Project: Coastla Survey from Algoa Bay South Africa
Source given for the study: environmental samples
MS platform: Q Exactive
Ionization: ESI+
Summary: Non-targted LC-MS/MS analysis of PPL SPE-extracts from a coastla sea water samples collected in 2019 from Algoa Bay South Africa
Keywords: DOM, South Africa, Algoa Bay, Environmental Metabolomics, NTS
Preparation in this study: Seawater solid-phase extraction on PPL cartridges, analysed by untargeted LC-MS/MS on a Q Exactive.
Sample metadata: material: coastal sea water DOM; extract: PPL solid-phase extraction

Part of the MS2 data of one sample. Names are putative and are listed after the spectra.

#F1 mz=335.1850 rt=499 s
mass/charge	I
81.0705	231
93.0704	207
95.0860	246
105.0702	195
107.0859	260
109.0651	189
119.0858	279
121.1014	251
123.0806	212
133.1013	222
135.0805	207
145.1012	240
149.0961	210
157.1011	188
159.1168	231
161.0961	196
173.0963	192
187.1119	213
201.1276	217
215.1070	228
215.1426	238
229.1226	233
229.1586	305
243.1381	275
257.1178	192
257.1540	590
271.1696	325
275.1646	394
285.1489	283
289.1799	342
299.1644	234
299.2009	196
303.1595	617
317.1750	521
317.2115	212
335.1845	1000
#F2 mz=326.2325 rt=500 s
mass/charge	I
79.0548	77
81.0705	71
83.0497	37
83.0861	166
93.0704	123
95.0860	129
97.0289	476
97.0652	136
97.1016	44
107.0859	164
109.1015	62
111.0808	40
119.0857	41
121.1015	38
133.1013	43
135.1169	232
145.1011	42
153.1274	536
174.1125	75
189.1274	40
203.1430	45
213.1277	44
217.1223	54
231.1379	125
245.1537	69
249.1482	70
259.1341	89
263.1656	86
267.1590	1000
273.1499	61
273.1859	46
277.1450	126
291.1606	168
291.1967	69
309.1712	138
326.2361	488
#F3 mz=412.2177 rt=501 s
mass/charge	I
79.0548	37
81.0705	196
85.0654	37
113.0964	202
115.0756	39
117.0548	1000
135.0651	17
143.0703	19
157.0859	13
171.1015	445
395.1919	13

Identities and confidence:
F1 (335.1850): Composition C19H27O5+; not identified further. Estimated probability 1.00.
Peaks: 81.0705 C6H9+; 93.0704 C7H9+; 95.0860 C7H11+; 105.0702 C8H9+; 107.0859 C8H11+; 109.0651 C7H9O+; 119.0858 C9H11+; 123.0806 C8H11O+; 145.1012 C11H13+ loss of C8H14O5; 149.0961 C10H13O+ loss of C9H14O4; 157.1011 C12H13+ loss of C7H14O5; 159.1168 C12H15+ loss of C7H12O5; 161.0961 C11H13O+ loss of C8H14O4; 173.0963 C12H13O+ loss of C7H14O4; 187.1119 C13H15O+ loss of C6H12O4; 201.1276 C14H17O+ loss of C5H10O4; 215.1070 C14H15O2+ loss of C5H12O3; 215.1426 C15H19O+ loss of C4H8O4; 229.1226 C15H17O2+ loss of C4H10O3; 229.1586 C16H21O+ loss of C3H6O4; 243.1381 C16H19O2+ loss of C3H8O3; 257.1178 C16H17O3+ loss of C3H10O2; 257.1540 C17H21O2+ loss of C2H6O3; 271.1696 C18H23O2+ loss of CH2O2 + H2O; 275.1646 C17H23O3+ loss of C2H4O2; 285.1489 C18H21O3+ loss of CH6O2; 289.1799 C18H25O3+ loss of CH2O2; 299.1644 C19H23O3+ loss of 2 H2O; 303.1595 C18H23O4+ loss of CH4O; 317.1750 C19H25O4+ loss of H2O; 335.1845 precursor
F2 (326.2325): Composition C18H32NO4+; not identified further. Estimated probability 1.00.
Peaks: 79.0548 C6H7+; 81.0705 C6H9+; 83.0861 C6H11+; 93.0704 C7H9+; 95.0860 C7H11+; 97.0289 C5H5O2+; 97.0652 C6H9O+; 97.1016 C7H13+; 107.0859 C8H11+; 109.1015 C8H13+; 119.0857 C9H11+; 135.1169 C10H15+ loss of C8H17NO4; 145.1011 C11H13+ loss of C7H19NO4; 153.1274 C10H17O+ loss of C8H15NO3; 174.1125 C8H16NO3+ loss of C10H16O; 213.1277 C15H17O+ loss of C3H15NO3; 231.1379 C15H19O2+ loss of C3H13NO2; 245.1537 C16H21O2+ loss of C2H11NO2; 249.1482 C15H21O3+ loss of C3H11NO; 267.1590 C15H23O4+ loss of C3H9N; 273.1859 C18H25O2+ loss of 2 H2O + NH3; 326.2361 precursor
F3 (412.2177): C17H34NO10+; most likely C17H30O10 as [M+NH4]+. No structure assigned.
Peaks: 81.0705 C6H9+; 113.0964 C7H13O+; 117.0548 C5H9O3+; 171.1015 C9H15O3+
